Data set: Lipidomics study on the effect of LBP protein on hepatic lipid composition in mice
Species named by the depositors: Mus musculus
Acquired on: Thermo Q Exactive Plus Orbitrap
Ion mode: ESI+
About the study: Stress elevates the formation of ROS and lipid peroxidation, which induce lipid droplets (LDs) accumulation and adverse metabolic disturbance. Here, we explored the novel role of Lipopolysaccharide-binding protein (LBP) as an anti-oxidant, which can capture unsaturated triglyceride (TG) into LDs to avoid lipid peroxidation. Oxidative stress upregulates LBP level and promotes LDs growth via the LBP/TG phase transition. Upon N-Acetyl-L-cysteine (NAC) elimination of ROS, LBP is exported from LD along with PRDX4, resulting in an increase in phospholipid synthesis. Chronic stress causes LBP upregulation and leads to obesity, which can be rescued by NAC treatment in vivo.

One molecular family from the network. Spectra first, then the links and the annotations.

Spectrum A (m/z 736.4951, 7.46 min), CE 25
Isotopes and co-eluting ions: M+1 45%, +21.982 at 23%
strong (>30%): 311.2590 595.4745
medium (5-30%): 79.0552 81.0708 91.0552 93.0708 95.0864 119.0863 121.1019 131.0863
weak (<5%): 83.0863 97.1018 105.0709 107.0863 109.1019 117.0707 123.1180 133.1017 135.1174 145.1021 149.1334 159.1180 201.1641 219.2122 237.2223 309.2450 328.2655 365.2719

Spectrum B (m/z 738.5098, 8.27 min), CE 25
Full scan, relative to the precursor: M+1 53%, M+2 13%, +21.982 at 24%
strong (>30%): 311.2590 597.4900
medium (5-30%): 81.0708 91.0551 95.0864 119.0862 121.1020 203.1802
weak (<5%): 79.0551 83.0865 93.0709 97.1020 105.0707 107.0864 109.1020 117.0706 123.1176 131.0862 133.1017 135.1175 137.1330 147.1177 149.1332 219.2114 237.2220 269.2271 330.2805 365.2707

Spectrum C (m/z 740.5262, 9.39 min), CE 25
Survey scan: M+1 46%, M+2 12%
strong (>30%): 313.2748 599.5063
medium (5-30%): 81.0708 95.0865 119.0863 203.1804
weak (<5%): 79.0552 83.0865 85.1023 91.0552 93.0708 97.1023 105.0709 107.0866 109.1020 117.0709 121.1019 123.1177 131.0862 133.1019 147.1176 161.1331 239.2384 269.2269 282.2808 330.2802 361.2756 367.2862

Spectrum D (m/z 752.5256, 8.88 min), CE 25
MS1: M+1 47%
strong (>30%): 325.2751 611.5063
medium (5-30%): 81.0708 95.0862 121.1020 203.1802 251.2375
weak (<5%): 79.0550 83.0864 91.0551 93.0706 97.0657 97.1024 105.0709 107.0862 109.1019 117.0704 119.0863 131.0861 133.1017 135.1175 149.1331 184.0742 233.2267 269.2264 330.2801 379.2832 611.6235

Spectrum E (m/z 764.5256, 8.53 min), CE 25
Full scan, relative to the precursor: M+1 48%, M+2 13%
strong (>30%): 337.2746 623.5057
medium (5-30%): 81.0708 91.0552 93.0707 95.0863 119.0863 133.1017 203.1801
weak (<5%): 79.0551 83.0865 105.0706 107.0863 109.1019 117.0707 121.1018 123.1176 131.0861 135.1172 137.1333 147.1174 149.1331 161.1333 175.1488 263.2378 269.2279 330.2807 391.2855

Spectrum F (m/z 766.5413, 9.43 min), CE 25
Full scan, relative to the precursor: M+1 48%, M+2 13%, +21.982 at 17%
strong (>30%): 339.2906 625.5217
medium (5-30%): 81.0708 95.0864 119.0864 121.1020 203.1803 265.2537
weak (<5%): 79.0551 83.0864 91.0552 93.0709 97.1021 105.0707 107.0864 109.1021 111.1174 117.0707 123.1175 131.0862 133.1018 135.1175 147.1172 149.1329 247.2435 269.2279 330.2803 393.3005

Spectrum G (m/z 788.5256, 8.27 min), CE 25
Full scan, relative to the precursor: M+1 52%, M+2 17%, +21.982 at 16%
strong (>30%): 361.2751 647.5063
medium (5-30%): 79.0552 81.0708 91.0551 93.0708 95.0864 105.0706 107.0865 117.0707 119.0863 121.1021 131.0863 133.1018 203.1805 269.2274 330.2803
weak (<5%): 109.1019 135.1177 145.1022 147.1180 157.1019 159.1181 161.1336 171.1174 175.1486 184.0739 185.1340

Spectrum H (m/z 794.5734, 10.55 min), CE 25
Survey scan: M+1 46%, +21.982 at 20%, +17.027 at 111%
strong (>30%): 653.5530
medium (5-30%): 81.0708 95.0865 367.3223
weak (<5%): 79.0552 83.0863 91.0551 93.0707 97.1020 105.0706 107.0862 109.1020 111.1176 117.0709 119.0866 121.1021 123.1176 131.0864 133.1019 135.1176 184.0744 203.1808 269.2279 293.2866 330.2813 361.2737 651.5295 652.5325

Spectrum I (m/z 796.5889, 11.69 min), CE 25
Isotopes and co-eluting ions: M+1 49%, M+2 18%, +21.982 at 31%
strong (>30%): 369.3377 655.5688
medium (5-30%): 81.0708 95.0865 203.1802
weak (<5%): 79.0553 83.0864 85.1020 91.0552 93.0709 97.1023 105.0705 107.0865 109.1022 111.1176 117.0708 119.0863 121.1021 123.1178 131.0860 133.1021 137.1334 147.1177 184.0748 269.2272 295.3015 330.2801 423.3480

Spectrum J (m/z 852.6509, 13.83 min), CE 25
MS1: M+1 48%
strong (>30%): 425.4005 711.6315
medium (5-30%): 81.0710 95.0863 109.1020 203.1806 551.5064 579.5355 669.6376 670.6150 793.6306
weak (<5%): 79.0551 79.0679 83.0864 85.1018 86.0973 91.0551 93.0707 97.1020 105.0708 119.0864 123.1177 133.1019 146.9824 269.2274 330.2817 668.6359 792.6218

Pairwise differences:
B vs A: delta m/z 2.0147, +H2
E vs B: delta m/z 26.0158, +C2H2
F vs B: delta m/z 28.0315, +C2H4
I vs B: delta m/z 58.0791, +C4H10
C vs B: delta m/z 2.0164, +H2
H vs B: delta m/z 56.0636, +C4H8
D vs B: delta m/z 14.0158, +CH2
G vs B: delta m/z 50.0158, +C4H2
J vs B: delta m/z 114.1411, +C8H18

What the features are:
A: PE 36:6, C41H70NO8P, [M+H]+; phosphatidylethanolamine by its class-specific fragments.
B: Fragment formulas: 203.1802 C15H23+, 121.1020 C9H13+, 95.0864 C7H11+, 81.0708 C6H9+. Lipid: PE 36:5 (C41H72NO8P, [M+H]+).
E: Main product ions: 203.1801 C15H23+, 119.0863 C9H11+, 95.0863 C7H11+, 93.0707 C7H9+, 91.0552 C7H7+, 81.0708 C6H9+. PE 38:6, C43H74NO8P, [M+H]+; phosphatidylethanolamine by its class-specific fragments.
F: Assigned ions: 203.1803 C15H23+, 119.0864 C9H11+, 95.0864 C7H11+, 81.0708 C6H9+. phosphatidylethanolamine; PE 38:5; C43H76NO8P; [M+H]+.
I: Lipid: PE 40:4 (C45H82NO8P, [M+H]+).
C: Assigned ions: 599.5063 C39H67O4+, 95.0865 C7H11+. phosphatidylethanolamine; PE 36:4; C41H74NO8P; [M+H]+.
H: [M+H]+ of PE 40:5, C45H80NO8P (rule-based lipid annotation). Sum composition; the individual chains are not resolved.
D: Assigned ions: 203.1802 C15H23+, 121.1020 C9H13+, 109.1019 C8H13+, 95.0862 C7H11+, 83.0864 C6H11+, 81.0708 C6H9+. phosphatidylethanolamine; PE 37:5; C42H74NO8P; [M+H]+.
G: Fragment formulas: 203.1805 C15H23+, 91.0551 C7H7+. phosphatidylethanolamine; PE 40:8; C45H74NO8P; [M+H]+.
J: Fragments: 711.6315 C47H83O4+, 669.6376 C42H86O3P+, 551.5064 C35H67O4+, 425.4005 C27H53O3+. Composition C49H91NO8P+; not identified further. Class: Glycerophospholipids.
